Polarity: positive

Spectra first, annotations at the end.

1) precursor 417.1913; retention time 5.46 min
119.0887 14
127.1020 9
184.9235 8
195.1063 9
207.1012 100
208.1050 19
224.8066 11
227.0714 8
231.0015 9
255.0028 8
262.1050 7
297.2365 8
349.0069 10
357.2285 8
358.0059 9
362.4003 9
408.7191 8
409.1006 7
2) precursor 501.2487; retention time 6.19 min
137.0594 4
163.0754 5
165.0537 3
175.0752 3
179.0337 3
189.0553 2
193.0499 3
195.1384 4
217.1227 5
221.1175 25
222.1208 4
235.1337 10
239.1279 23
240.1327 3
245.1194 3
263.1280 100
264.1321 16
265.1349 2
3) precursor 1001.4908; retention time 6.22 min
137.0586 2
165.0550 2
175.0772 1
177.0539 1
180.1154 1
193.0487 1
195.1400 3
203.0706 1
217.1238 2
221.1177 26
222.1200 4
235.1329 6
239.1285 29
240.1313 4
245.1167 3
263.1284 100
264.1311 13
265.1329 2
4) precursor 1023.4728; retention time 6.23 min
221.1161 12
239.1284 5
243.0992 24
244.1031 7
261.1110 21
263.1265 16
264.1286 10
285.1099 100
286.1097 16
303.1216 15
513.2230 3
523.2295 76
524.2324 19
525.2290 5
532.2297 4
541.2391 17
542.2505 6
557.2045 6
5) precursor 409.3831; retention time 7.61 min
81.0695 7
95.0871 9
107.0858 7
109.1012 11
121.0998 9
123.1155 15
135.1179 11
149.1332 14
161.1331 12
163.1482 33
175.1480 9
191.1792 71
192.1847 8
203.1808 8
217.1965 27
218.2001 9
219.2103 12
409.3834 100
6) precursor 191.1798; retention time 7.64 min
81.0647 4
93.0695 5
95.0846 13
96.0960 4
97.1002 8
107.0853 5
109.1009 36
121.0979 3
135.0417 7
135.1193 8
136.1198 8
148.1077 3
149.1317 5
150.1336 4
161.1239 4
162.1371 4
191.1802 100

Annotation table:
1 (417.1913): Ion formula C23H29O7+; adduct and structure open. Estimated probability 0.95.
Assigned peaks: 207.1012: C12H15O3+
2 (501.2487): Ion formula C28H37O8+; adduct and structure open.
Assigned peaks: 263.1280: C15H19O4+ | 239.1279: C13H19O4+ | 221.1175: C13H17O3+ | 217.1227: C14H17O2+ | 163.0754: C10H11O2+ | 137.0594: C8H9O2+
3 (1001.4908): Ion formula probably C56H73O16+. Estimated probability 0.68.
Assigned peaks: 263.1284: C15H19O4+ | 235.1329: C14H19O3+ | 221.1177: C13H17O3+
4 (1023.4728): Ion formula C56H72NaO16+; adduct and structure open.
Assigned peaks: 303.1216: C17H19O5+ | 285.1099: C15H18NaO4+ | 263.1265: C15H19O4+ | 261.1110: C15H17O4+ | 243.0992: C13H16NaO3+ | 239.1284: C13H19O4+ | 221.1161: C13H17O3+
5 (409.3831): Ion formula C30H49+; adduct and structure open. May be an in-source fragment.
Assigned peaks: 409.3834: C30H49+ precursor | 219.2103: C16H27+ | 191.1792: C14H23+ | 175.1480: C13H19+ | 163.1482: C12H19+ | 161.1331: C12H17+ | 149.1332: C11H17+ | 109.1012: C8H13+ | 107.0858: C8H11+ | 81.0695: C6H9+
6 (191.1798): Ion formula C14H23+; adduct and structure open. Estimated probability 0.94.
Assigned peaks: 191.1802: C14H23+ precursor | 149.1317: C11H17+ | 109.1009: C8H13+ | 107.0853: C8H11+ | 97.1002: C7H13+ | 95.0846: C7H11+ | 93.0695: C7H9+
